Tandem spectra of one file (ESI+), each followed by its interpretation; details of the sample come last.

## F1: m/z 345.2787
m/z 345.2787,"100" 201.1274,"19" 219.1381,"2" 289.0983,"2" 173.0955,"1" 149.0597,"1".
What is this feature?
The ion is C23H37O2+. Elutes at 29.9 min.
Fragment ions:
- 149.0597 C9H9O2+
- 173.0955 C12H13O+
- 201.1274 C14H17O+
- 219.1381 C14H19O2+
- 345.2787 precursor

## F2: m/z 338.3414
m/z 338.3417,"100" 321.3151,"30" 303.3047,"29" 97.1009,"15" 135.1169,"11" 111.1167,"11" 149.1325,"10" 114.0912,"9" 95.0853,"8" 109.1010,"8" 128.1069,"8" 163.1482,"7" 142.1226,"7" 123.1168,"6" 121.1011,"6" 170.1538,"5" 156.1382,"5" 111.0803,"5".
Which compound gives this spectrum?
FA 22:1 amide, C22H43NO, [M+H]+ (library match). Elutes at 38.4 min.
Fragment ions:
- 97.1009 C7H13+
- 109.1010 C8H13+
- 111.1167 C8H15+
- 114.0912 C6H12NO+
- 121.1011 C9H13+
- 123.1168 C9H15+
- 128.1069 C7H14NO+
- 135.1169 C10H15+
- 142.1226 C8H16NO+
- 149.1325 C11H17+
- 156.1382 C9H18NO+
- 163.1482 C12H19+
- 170.1538 C10H20NO+
- 303.3047 C22H39+
- 321.3151 C22H41O+
- 338.3417 precursor

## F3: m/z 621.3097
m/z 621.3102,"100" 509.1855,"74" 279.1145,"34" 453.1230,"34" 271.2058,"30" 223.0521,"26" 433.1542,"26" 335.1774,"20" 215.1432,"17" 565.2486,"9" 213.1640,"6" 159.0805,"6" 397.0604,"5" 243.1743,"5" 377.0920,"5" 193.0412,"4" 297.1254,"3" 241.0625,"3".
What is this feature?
Ion C33H51O7P2+, likely [M+H]+ of C33H50O7P2; structure open. Elutes at 37.5 min.
Fragment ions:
- 159.0805 C11H11O+
- 213.1640 C16H21+
- 215.1432 C15H19O+
- 223.0521 C11H12O3P+
- 243.1743 C17H23O+
- 271.2058 C19H27O+
- 279.1145 C15H20O3P+
- 297.1254 C15H22O4P+
- 335.1774 C19H28O3P+
- 377.0920 C15H23O7P2+
- 397.0604 C17H19O7P2+
- 433.1542 C19H31O7P2+
- 453.1230 C21H27O7P2+
- 509.1855 C25H35O7P2+
- 565.2486 C29H43O7P2+
- 621.3102 precursor
Candidates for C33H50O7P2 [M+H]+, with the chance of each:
- CC(C)(C)c1ccc(OP2OCC3(CO2)COP(=O)(Oc2ccc(C(C)(C)C)cc2C(C)(C)C)OC3)c(C(C)(C)C)c1: 0.30
- CC(C)(C)c1ccc(OP2(=O)OCC3(CO2)COP(=O)(c2ccc(C(C)(C)C)cc2C(C)(C)C)OC3)c(C(C)(C)C)c1 (in silico): 0.04
- other: 0.66

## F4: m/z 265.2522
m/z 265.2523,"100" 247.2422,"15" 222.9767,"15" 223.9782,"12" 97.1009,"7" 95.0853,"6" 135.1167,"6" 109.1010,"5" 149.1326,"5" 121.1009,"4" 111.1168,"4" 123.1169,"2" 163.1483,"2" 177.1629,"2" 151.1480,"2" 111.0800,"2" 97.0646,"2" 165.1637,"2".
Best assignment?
The ion is C18H33O+. Elutes at 32.8 min.
Fragment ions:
- 95.0853 C7H11+
- 97.0646 C6H9O+
- 97.1009 C7H13+
- 109.1010 C8H13+
- 111.0800 C7H11O+
- 111.1168 C8H15+
- 121.1009 C9H13+
- 123.1169 C9H15+
- 135.1167 C10H15+
- 149.1326 C11H17+
- 151.1480 C11H19+
- 163.1483 C12H19+
- 165.1637 C12H21+
- 177.1629 C13H21+
- 247.2422 C18H31+
- 265.2523 precursor

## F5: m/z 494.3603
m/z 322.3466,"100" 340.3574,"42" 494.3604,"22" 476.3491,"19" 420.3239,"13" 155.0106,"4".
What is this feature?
Lipid LPE O-20:1 (C25H52NO6P, [M+H]+); chains and positions are not fixed. Elutes at 33.5 min.
Fragment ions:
- 155.0106 C3H8O5P+
- 322.3466 C22H44N+
- 340.3574 C22H46NO+
- 420.3239 C22H47NO4P+
- 476.3491 C25H51NO5P+
- 494.3604 precursor

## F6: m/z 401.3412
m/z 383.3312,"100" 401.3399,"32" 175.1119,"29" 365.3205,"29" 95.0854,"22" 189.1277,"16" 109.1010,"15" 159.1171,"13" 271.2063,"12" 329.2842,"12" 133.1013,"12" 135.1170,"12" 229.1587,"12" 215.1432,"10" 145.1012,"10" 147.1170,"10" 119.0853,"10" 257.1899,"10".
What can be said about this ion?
The ion is C27H45O2+. Likely class: Steroids and steroid derivatives. Elutes at 34.8 min.
Fragment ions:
- 95.0854 C7H11+
- 109.1010 C8H13+
- 119.0853 C9H11+
- 133.1013 C10H13+
- 135.1170 C10H15+
- 145.1012 C11H13+
- 147.1170 C11H15+
- 159.1171 C12H15+
- 175.1119 C12H15O+
- 189.1277 C13H17O+
- 215.1432 C15H19O+
- 229.1587 C16H21O+
- 257.1899 C18H25O+
- 271.2063 C19H27O+
- 329.2842 C23H37O+
- 365.3205 C27H41+
- 383.3312 C27H43O+
- 401.3399 precursor

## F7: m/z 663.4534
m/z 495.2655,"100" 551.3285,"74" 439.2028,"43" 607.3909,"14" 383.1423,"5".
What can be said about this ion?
Tris(2,4-di-tert-butylphenyl)phosphate, C42H63O4P, [M+H]+, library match (level 2). SMILES CC(C)(C)c1ccc(OP(=O)(Oc2ccc(C(C)(C)C)cc2C(C)(C)C)Oc2ccc(C(C)(C)C)cc2C(C)(C)C)c(C(C)(C)C)c1. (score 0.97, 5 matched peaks). Elutes at 34.8 min.
Fragment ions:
- 383.1423 C22H24O4P+
- 439.2028 C26H32O4P+
- 495.2655 C30H40O4P+
- 551.3285 C34H48O4P+
- 607.3909 C38H56O4P+

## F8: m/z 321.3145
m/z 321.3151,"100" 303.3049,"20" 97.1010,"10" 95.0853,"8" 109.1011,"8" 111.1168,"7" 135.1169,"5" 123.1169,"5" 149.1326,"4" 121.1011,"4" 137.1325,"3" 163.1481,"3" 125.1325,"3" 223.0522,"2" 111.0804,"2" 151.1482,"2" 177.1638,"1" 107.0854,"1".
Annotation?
Level 3: related to the [M+H-H2O]+ ion of Lactobacillic acid, CCCCCCC1CC1CCCCCCCCCC(=O)O, with +C3H6 (+42.0470 Da). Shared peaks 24, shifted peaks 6. Ion formula C22H41O+. Elutes at 37.4 min.
Fragment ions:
- 95.0853 C7H11+
- 97.1010 C7H13+
- 107.0854 C8H11+
- 109.1011 C8H13+
- 111.0804 C7H11O+
- 111.1168 C8H15+
- 121.1011 C9H13+
- 123.1169 C9H15+
- 125.1325 C9H17+
- 135.1169 C10H15+
- 137.1325 C10H17+
- 149.1326 C11H17+
- 151.1482 C11H19+
- 163.1481 C12H19+
- 177.1638 C13H21+
- 303.3049 C22H39+
- 321.3151 precursor

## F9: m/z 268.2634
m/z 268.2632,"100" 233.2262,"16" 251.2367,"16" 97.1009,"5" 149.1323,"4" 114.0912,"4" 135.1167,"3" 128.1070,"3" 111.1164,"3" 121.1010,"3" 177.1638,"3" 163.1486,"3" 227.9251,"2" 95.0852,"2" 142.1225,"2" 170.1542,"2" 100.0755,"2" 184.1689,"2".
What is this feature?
The ion is C17H34NO+. Elutes at 30.4 min.
Fragment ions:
- 95.0852 C7H11+
- 97.1009 C7H13+
- 100.0755 C5H10NO+
- 111.1164 C8H15+
- 114.0912 C6H12NO+
- 121.1010 C9H13+
- 128.1070 C7H14NO+
- 135.1167 C10H15+
- 142.1225 C8H16NO+
- 170.1542 C10H20NO+
- 184.1689 C11H22NO+
- 233.2262 C17H29+
- 251.2367 C17H31O+
- 268.2632 precursor

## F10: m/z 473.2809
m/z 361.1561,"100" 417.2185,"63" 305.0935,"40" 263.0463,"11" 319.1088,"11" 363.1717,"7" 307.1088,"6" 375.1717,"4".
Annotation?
Ion C28H42O4P+, likely [M+H]+ of C28H41O4P; structure open. Elutes at 28.7 min.
Fragment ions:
- 263.0463 C13H12O4P+
- 305.0935 C16H18O4P+
- 307.1088 C16H20O4P+
- 319.1088 C17H20O4P+
- 361.1561 C20H26O4P+
- 363.1717 C20H28O4P+
- 417.2185 C24H34O4P+
Candidates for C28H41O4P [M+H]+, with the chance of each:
- CC(C)(C)c1cc2c(c(C(C)(C)C)c1)OP(=O)(O)Oc1c-2cc(C(C)(C)C)cc1C(C)(C)C: 0.49
- CCCc1cc2c(c(C(C)(C)C)c1)OP(=O)(O)Oc1c(cc(CCC)cc1C(C)(C)C)CC2: 0.03
- other: 0.48

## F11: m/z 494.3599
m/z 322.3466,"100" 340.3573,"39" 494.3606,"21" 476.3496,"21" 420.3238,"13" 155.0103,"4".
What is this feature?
Lipid LPE O-20:1 (C25H52NO6P, [M+H]+); chains and positions are not fixed. Elutes at 32.4 min.
Fragment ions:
- 155.0103 C3H8O5P+
- 322.3466 C22H44N+
- 340.3573 C22H46NO+
- 420.3238 C22H47NO4P+
- 476.3496 C25H51NO5P+
- 494.3606 precursor

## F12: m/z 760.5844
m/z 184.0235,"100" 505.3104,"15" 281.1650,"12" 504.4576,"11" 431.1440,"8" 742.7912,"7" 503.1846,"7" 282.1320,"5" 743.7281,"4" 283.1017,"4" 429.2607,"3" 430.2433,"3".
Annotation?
The ion is C42H83NO8P+. Elutes at 33.7 min.
Fragment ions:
- 184.0235 C7H6NO5+

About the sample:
Organism or sample type: Homo sapiens
Acquired on: LTQ Orbitrap Velos
Preparation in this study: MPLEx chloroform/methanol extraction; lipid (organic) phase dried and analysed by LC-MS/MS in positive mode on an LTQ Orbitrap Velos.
Time: 24 hours
Method: lipidomics, positive mode
Treatment: icMERS-CoV infection
Material: Calu-3 2B4 cells
Dataset: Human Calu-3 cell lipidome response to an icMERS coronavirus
